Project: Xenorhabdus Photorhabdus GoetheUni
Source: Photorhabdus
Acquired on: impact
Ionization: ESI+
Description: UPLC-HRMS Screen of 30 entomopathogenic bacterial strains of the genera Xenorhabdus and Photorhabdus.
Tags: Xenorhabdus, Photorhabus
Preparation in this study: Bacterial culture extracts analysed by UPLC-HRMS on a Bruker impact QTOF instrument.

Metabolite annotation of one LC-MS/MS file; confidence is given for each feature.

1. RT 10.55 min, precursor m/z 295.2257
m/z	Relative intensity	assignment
295.226	1000	C18H31O3+ precursor
225.148	101	C13H21O3+
239.164	61	C14H23O3+
95.084	60	C7H11+
253.179	26	C15H25O3+
197.116	24	C11H17O3+
95.047	20	C6H7O+
224.141	20
139.038	18	C7H7O3+
111.043	18	C6H7O2+
137.095	17	C9H13O+
209.117	17	C12H17O3+
226.152	16
109.099	12	C8H13+
99.005	11	C4H3O3+
155.106	11	C9H15O2+
211.131	9	C12H19O3+
140.044	8
223.133	8	C13H19O3+
125.021	7	C6H5O3+
154.061	7
113.022	6	C5H5O3+
Assignment: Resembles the [M+H]+ spectrum of Photopyrone C (CCCCCCCCc1c(O)cc(CC(C)C)oc1=O, m/z 281.2111); the precursor differs by +CH2. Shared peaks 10, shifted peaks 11. Likely C18H30O3, observed as [M+H]+. Probably one more CH2 (methylated form or homolog); the site is not known. The formula is firmer than the structure.

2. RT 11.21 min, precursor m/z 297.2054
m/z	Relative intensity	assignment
153.090	1000	C9H13O2+
127.074	731	C7H11O2+
111.042	263	C6H7O2+
237.183	216	C15H25O2+
95.084	173	C7H11+
109.099	154	C8H13+
297.206	114	C17H29O4+ precursor
137.094	88	C9H13O+
97.026	75
195.138	73	C12H19O2+
219.175	54
154.092	51
135.115	48	C10H15+
220.180	46
121.063	45	C8H9O+
184.888	36
128.077	36
167.069	36
163.112	35
107.084	34
295.225	34
165.090	33
Assignment: Ion formula C17H29O4+; adduct and structure open. Confidence 0.97.

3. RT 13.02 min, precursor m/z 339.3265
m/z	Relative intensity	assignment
97.099	1000	C7H13+
95.083	639	C7H11+
135.115	590	C10H15+
121.099	547	C9H13+
107.084	524	C8H11+
149.132	504	C11H17+
109.100	399	C8H13+
111.078	365	C7H11O+
177.164	313
97.063	263	C6H9O+
303.305	233	C22H39+
163.147	227	C12H19+
125.094	208	C8H13O+
123.117	200	C9H15+
111.114	184
153.125	159	C10H17O+
157.121	159	C9H17O2+
181.156	154	C12H21O+
139.111	152	C9H15O+
164.152	150
110.105	118
304.297	106
Assignment: Ion formula C22H43O2+; adduct and structure open. Confidence 1.00.

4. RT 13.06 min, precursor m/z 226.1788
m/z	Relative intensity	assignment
95.084	1000	C7H11+
109.100	298	C8H13+
107.084	250	C8H11+
105.068	142	C8H9+
131.083	140	C10H11+
97.061	135
147.116	131	C11H15+
121.099	120	C9H13+
126.966	119
96.936	103
119.083	97	C9H11+
114.947	83
145.098	75
137.963	63
111.079	58	C7H11O+
141.935	56
122.103	54
96.087	50
149.129	50	C11H17+
159.947	47
97.100	47	C7H13+
127.975	47
Assignment: Ion formula C13H24NO2+; adduct and structure open. Confidence 0.99.

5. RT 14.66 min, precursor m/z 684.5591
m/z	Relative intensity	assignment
119.084	1000	C9H11+
133.085	654
684.563	358	C36H78NO10+ precursor
177.113	292
667.536	210	C36H75O10+
226.951	170
97.100	106	C7H13+
99.115	97	C7H15+
668.536	94
341.343	92
385.367	91
221.138	85
113.132	79	C8H17+
117.089	73	C6H13O2+
415.255	69	C18H39O10+
671.406	66
429.089	59
127.146	58	C9H19+
111.115	57	C8H15+
543.440	49
147.064	48	C6H11O4+
120.087	46
Assignment: Ion formula C36H78NO10+; adduct and structure open. Confidence 0.93.

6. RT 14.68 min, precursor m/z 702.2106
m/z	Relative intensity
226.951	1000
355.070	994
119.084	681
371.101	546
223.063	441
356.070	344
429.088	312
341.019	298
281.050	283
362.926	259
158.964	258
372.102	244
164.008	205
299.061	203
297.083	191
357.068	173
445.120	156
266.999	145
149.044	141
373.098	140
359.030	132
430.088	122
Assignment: No confident match or formula.

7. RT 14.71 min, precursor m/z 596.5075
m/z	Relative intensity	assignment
133.085	1000
579.481	571	C32H67O8+
177.112	342
226.950	252
327.202	185
580.488	174
596.508	166	C32H70NO8+ precursor
158.964	162
221.137	81
155.177	76	C11H23+
97.100	74	C7H13+
111.116	73	C8H15+
252.876	68
117.090	67	C6H13O2+
184.890	60
581.486	59
341.344	58
269.247	56	C17H33O2+
265.163	55	C12H25O6+
134.088	54
385.372	52
320.861	52
Assignment: Ion C32H70NO8+, likely [M+NH4]+ of C32H66O8; structure open. Confidence 0.94.
Ranked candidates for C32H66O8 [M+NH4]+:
  CCCCCCCCCCCCCCCCCCOCCOCCOCCOCCOCCOCCOCCO (0.52)
  other (0.48)
